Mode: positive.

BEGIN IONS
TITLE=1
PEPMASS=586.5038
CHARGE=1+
89.060 47
103.126 26
133.086 28
177.112 48
228.968 43
301.767 24
332.943 23
397.331 100 C24H45O4+
425.363 90 C26H49O4+
442.757 23
569.423 24
END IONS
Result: Tentative composition C34H68NO6+. Elutes at 6.7 min. Collision energy 23.

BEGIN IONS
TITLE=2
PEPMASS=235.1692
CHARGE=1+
135.080 2 C9H11O+
162.990 1
179.107 1 C11H15O2+ (C4H8 lost)
235.169 100 C15H23O2+ (precursor)
END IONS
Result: Ion formula C15H23O2+; adduct and structure open. Elutes at 5.9 min. Collision energy 23.

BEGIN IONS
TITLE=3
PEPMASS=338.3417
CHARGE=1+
57.070 1 C4H9+
71.085 1 C5H11+
83.086 2 C6H11+
95.085 2 C7H11+
97.101 2 C7H13+
109.101 2 C8H13+
111.117 2 C8H15+
114.091 2 C6H12NO+
123.117 1 C9H15+
128.107 2 C7H14NO+
156.138 1 C9H18NO+
303.305 8 C22H39+ (H2O + NH3 lost)
321.315 13 C22H41O+ (NH3 lost)
338.342 100 C22H44NO+ (precursor)
END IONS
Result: C22H44NO+; most likely C22H43NO as [M+H]+. No structure assigned. Class: Fatty Acyls. Elutes at 6.2 min. Collision energy 23.

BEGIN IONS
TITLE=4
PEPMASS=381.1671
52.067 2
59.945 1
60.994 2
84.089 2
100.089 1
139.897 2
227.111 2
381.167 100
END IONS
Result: Not annotated. Elutes at 6.0 min. Collision energy 23.

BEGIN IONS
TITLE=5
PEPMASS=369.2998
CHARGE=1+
57.070 13 C4H9+
67.054 1 C5H7+
71.085 1 C5H11+
81.070 7 C6H9+
99.080 4 C6H11O+
109.101 4 C8H13+
127.112 25 C8H15O+
155.143 1
225.185 1 C14H25O2+
228.964 1
369.300 100 C22H41O4+ (precursor)
END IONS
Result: Ion formula C22H41O4+; adduct and structure open. Possibly formed in the source. Elutes at 6.4 min. Collision energy 23.

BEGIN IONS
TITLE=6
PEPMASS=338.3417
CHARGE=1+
57.070 1 C4H9+
81.070 1 C6H9+
83.086 2 C6H11+
97.101 3 C7H13+
109.101 2 C8H13+
121.101 1 C9H13+
149.132 1 C11H17+
163.148 1 C12H19+
202.090 2
226.217 1 C14H28NO+
268.265 1
303.305 6 C22H39+ (H2O + NH3 lost)
321.315 13 C22H41O+ (NH3 lost)
338.342 100 C22H44NO+ (precursor)
END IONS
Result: C22H44NO+; most likely C22H43NO as [M+H]+. No structure assigned. Class: Fatty Acyls. Elutes at 6.4 min. Collision energy 23.

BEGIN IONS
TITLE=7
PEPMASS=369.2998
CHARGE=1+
57.070 13 C4H9+
67.054 1
71.086 1 C5H11+
81.070 8 C6H9+
99.080 3 C6H11O+
109.101 4 C8H13+
127.112 26 C8H15O+
155.143 1 C10H19O+
225.185 1
228.967 1
369.300 100 C22H41O4+ (precursor)
END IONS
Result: Ion formula C22H41O4+; adduct and structure open. Class: Fatty Acyls. Elutes at 6.6 min. Collision energy 23.

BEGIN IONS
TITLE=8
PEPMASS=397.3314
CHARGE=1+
57.070 7 C4H9+
71.086 3 C5H11+
81.070 8 C6H9+
85.101 2 C6H13+
95.086 3 C7H11+
99.081 2 C6H11O+
109.101 1 C8H13+
127.112 12 C8H15O+
135.117 1 C10H15+
137.132 1 C10H17+
155.143 10 C10H19O+
225.184 1 C14H25O2+
228.964 1
397.331 100 C24H45O4+ (precursor)
END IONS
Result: Ion formula C24H45O4+; adduct and structure open. Class: Fatty Acyls. Possibly formed in the source. Elutes at 6.5 min. Collision energy 23.

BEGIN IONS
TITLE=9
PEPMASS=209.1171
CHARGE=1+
135.080 74 C9H11O+ (C3H6O2 lost)
149.023 18
167.034 2
209.117 100 C12H17O3+ (precursor)
END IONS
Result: Ion formula C12H17O3+; adduct and structure open. Elutes at 6.0 min. Collision energy 23.

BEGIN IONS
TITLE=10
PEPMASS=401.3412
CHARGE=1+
71.086 3 C5H11+
95.085 3 C7H11+
111.117 3 C8H15+
165.019 4
187.147 3 C14H19+
217.159 3 C15H21O+
228.968 8
257.190 3 C18H25O+
271.206 4 C19H27O+
355.336 4 C26H43+ (CH2O2 lost)
365.320 13 C27H41+ (2 H2O lost)
383.331 57 C27H43O+ (H2O lost)
383.361 4
401.341 100 C27H45O2+ (precursor)
END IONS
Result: Ion formula C27H45O2+; adduct and structure open. Class: Steroids and steroid derivatives. Elutes at 5.9 min. Collision energy 23.

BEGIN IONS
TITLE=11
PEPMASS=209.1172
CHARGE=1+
135.080 77 C9H11O+ (C3H6O2 lost)
209.117 100 C12H17O3+ (precursor)
END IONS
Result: Ion formula C12H17O3+; adduct and structure open. Elutes at 6.5 min. Collision energy 23.
Ranked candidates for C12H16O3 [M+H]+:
ethyl 2-(4-methoxyphenyl)propanoate, CCOC(=O)C(C)c1ccc(OC)cc1, p=0.10
something else, p=0.90

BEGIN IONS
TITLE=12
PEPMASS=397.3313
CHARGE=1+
57.070 7 C4H9+
67.054 1 C5H7+
71.085 2 C5H11+
81.070 8 C6H9+
85.101 2 C6H13+
95.086 3 C7H11+
99.080 2 C6H11O+
109.101 1 C8H13+
127.112 12 C8H15O+
137.132 1 C10H17+
155.143 10 C10H19O+
225.185 1 C14H25O2+
253.216 1 C16H29O2+
397.331 100 C24H45O4+ (precursor)
END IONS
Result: Ion formula C24H45O4+; adduct and structure open. Class: Fatty Acyls. Possibly formed in the source. Elutes at 6.7 min. Collision energy 23.

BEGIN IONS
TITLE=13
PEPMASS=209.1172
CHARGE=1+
135.080 68 C9H11O+ (C3H6O2 lost)
149.023 4
209.117 100 C12H17O3+ (precursor)
END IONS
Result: Ion formula C12H17O3+; adduct and structure open. Elutes at 6.3 min. Collision energy 23.

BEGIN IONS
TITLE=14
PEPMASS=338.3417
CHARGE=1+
57.070 1 C4H9+
83.086 1 C6H11+
95.085 1 C7H11+
97.101 2 C7H13+
109.101 1 C8H13+
111.117 2 C8H15+
114.091 1 C6H12NO+
128.107 1 C7H14NO+
135.117 1 C10H15+
149.132 1 C11H17+
226.217 1 C14H28NO+
303.305 8 C22H39+ (H2O + NH3 lost)
321.315 12 C22H41O+ (NH3 lost)
338.342 100 C22H44NO+ (precursor)
END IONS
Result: Ion formula C22H44NO+; adduct and structure open. Class: Fatty Acyls. Elutes at 5.8 min. Collision energy 23.

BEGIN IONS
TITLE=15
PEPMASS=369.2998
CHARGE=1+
57.070 73 C4H9+
58.073 17
67.054 5 C5H7+
71.085 5 C5H11+
81.070 28 C6H9+
82.073 12
99.080 20 C6H11O+
109.101 20 C8H13+
110.105 6
127.112 100 C8H15O+
128.115 56
226.188 5
355.069 5
369.299 10 C22H41O4+ (precursor)
END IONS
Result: Ion formula C22H41O4+; adduct and structure open. Possibly formed in the source. Elutes at 6.1 min. Collision energy 23.

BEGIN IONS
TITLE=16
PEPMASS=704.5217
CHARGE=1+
184.073 100 C5H15NO4P+
185.077 10
704.519 5 C38H75NO8P+ (precursor)
END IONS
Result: Lipid PC 30:1 (C38H74NO8P, [M+H]+); chains and positions are not fixed. Elutes at 6.8 min. Collision energy 23.

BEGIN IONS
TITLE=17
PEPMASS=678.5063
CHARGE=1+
184.073 100 C5H15NO4P+
678.504 18 C36H73NO8P+ (precursor)
END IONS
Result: Lipid PC 28:0 (C36H72NO8P, [M+H]+); chains and positions are not fixed. Elutes at 6.6 min. Collision energy 23.

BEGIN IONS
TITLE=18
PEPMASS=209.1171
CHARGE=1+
135.080 70 C9H11O+ (C3H6O2 lost)
149.023 13
209.117 100 C12H17O3+ (precursor)
END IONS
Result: Ion formula C12H17O3+; adduct and structure open. Elutes at 5.8 min. Collision energy 23.

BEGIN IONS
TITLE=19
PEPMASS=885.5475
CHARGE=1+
202.089 5
245.227 3
269.227 5 C20H29+
283.019 8
339.289 32 C21H39O3+
342.803 3
343.262 4 C23H35O2+
361.274 3
625.518 100
END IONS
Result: C47H82O13P+; most likely C47H81O13P as [M+H]+. No structure assigned. Class: Glycerophospholipids. Elutes at 6.4 min. Collision energy 23.

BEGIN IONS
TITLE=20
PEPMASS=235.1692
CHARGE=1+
88.978 1
97.031 1
135.080 2 C9H11O+
147.076 1
179.107 2 C11H15O2+ (C4H8 lost)
235.169 100 C15H23O2+ (precursor)
END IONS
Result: Ion formula C15H23O2+; adduct and structure open. Elutes at 5.7 min. Collision energy 23.
Ranked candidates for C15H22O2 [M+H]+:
2-ethyl-4,5,5-trimethyl-2-phenyl-1,3-dioxane, CCC1(c2ccccc2)OCC(C)(C)C(C)O1, p=0.15
2,2,6,9-tetramethyl-3,4,5,6-tetrahydro-1-benzoxocin-3-ol, Cc1ccc2c(c1)OC(C)(C)C(O)CCC2C, p=0.05
2,2,6,8-tetramethyl-3,4,5,6-tetrahydro-1-benzoxocin-3-ol, Cc1ccc2c(c1)C(C)CCC(O)C(C)(C)O2, p=0.04
something else, p=0.76

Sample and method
Organism: Homo sapiens
Mass spectrometer: Thermo Orbitrap Exploris 240
Study design: Human fibroblasts were infected with HCMV or mock-infected and fed a deuterium-labeled LPC(17:0) tracer or ethanol vehicle. Lipids were extracted at 24, 48 and 72 hours post infection to measure PC synthesis via the Lands cycle.
Time: 48 hours post infection
Strain: HFF-hTERT fibroblasts
Material: cultured fibroblast cells
Treatment: HCMV infection (TB40/E-GFP)
Project: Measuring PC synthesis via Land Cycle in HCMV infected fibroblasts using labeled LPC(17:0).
